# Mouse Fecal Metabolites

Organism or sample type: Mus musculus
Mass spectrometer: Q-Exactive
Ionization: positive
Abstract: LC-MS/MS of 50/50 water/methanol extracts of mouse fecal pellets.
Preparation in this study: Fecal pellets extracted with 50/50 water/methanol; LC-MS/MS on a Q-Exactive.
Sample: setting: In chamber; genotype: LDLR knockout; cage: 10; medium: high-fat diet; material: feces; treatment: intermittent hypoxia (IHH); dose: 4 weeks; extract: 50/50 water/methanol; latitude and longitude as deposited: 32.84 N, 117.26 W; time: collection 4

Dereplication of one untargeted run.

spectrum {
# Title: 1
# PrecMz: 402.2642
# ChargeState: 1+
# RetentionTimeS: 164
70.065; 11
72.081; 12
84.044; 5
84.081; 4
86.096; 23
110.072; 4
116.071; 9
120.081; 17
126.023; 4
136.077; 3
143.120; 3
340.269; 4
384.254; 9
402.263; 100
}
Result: Formula only (level 4): C24H35NO4, [M+H]+.
Annotated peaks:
- 402.263 C24H36NO4+ precursor
- 384.254 C24H34NO3+ loss of H2O
- 120.081 C8H10N+
- 116.071 C5H10NO2+
- 86.096 C5H12N+
- 84.081 C5H10N+
- 84.044 C4H6NO+
- 72.081 C4H10N+
- 70.065 C4H8N+

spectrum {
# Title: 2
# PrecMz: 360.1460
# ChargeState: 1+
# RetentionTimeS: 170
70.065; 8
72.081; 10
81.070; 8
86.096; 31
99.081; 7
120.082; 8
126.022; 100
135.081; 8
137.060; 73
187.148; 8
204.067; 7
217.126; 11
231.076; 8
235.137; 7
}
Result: Likely formula C16H25NO6S ([M+H]+, ion C16H26NO6S+).
Annotated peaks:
- 235.137 C11H23O3S+
- 217.126 C11H21O2S+
- 187.148 C14H19+
- 137.060 C8H9O2+
- 135.081 C9H11O+
- 126.022 C2H8NO3S+
- 99.081 C6H11O+
- 86.096 C5H12N+
- 81.070 C6H9+
- 72.081 C4H10N+
- 70.065 C4H8N+
Chance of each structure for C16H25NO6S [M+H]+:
- COc1cc(CCCCCCC(=O)NCCS(=O)(=O)O)ccc1O (in silico): 19%
- not listed: 81%

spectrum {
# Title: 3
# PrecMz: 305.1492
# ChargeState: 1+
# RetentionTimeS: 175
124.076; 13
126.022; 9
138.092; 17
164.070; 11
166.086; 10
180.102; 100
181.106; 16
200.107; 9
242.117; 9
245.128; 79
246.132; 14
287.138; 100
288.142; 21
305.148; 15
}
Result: The ion is C16H21N2O4+.
Annotated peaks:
- 305.148 C16H21N2O4+ precursor
- 287.138 C16H19N2O3+ loss of H2O
- 245.128 C14H17N2O2+ loss of C2H4O2
- 242.117 C15H16NO2+ loss of CH5NO2
- 200.107 C13H14NO+
- 180.102 C10H14NO2+
- 166.086 C9H12NO2+
- 164.070 C9H10NO2+
- 138.092 C8H12NO+
- 124.076 C7H10NO+

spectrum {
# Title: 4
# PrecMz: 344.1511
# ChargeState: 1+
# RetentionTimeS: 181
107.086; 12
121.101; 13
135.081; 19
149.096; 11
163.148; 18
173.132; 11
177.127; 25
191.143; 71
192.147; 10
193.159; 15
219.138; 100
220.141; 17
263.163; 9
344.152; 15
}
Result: The ion is C16H26NO5S+.
Annotated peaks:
- 344.152 C16H26NO5S+ precursor
- 263.163 C16H23O3+ loss of H3NO2S
- 219.138 C14H19O2+
- 193.159 C13H21O+
- 191.143 C13H19O+
- 177.127 C12H17O+
- 173.132 C13H17+
- 163.148 C12H19+
- 149.096 C10H13O+
- 135.081 C9H11O+
- 121.101 C9H13+
- 107.086 C8H11+

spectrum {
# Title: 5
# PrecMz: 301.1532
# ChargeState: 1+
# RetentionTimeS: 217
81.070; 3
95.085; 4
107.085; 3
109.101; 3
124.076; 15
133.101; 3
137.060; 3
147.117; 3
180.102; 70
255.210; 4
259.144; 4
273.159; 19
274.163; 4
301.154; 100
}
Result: The ion is C17H21N2O3+. May be an in-source fragment.
Annotated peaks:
- 301.154 C17H21N2O3+ precursor
- 273.159 C16H21N2O2+ loss of CO
- 259.144 C15H19N2O2+ loss of C2H2O
- 180.102 C10H14NO2+
- 147.117 C11H15+
- 137.060 C8H9O2+
- 133.101 C10H13+
- 124.076 C7H10NO+
- 109.101 C8H13+
- 107.085 C8H11+
- 95.085 C7H11+
- 81.070 C6H9+

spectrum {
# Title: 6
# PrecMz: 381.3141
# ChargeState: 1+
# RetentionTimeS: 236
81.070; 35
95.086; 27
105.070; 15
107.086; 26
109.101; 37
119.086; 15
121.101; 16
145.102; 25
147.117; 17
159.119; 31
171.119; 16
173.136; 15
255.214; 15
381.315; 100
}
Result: The ion is C27H41O+. May be an in-source fragment.
Annotated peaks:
- 381.315 C27H41O+ precursor
- 147.117 C11H15+
- 145.102 C11H13+
- 121.101 C9H13+
- 119.086 C9H11+
- 109.101 C8H13+
- 107.086 C8H11+
- 105.070 C8H9+
- 95.086 C7H11+
- 81.070 C6H9+

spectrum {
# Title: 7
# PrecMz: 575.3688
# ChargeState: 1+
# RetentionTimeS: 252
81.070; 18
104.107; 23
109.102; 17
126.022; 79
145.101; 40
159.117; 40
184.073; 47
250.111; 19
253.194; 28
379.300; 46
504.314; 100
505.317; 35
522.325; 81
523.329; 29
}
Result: Level 4: C29H51NO7S | [M+NH4]+.
Annotated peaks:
- 522.325 C29H48NO5S+ loss of 2 H2O + NH3
- 504.314 C29H46NO4S+ loss of H9NO3
- 253.194 C19H25+
- 250.111 C10H20NO4S+
- 184.073 C9H12O4+•
- 159.117 C12H15+
- 145.101 C11H13+
- 126.022 C2H8NO3S+
- 104.107 C5H14NO+
- 81.070 C6H9+

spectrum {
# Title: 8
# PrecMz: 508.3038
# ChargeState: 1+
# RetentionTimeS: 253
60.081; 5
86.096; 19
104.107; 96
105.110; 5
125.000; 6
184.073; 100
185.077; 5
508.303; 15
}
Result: The ion is C24H47NO8P+.
Annotated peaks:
- 508.303 C24H47NO8P+ precursor
- 184.073 C5H15NO4P+
- 125.000 C2H6O4P+
- 104.107 C5H14NO+
- 86.096 C5H12N+
- 60.081 C3H10N+
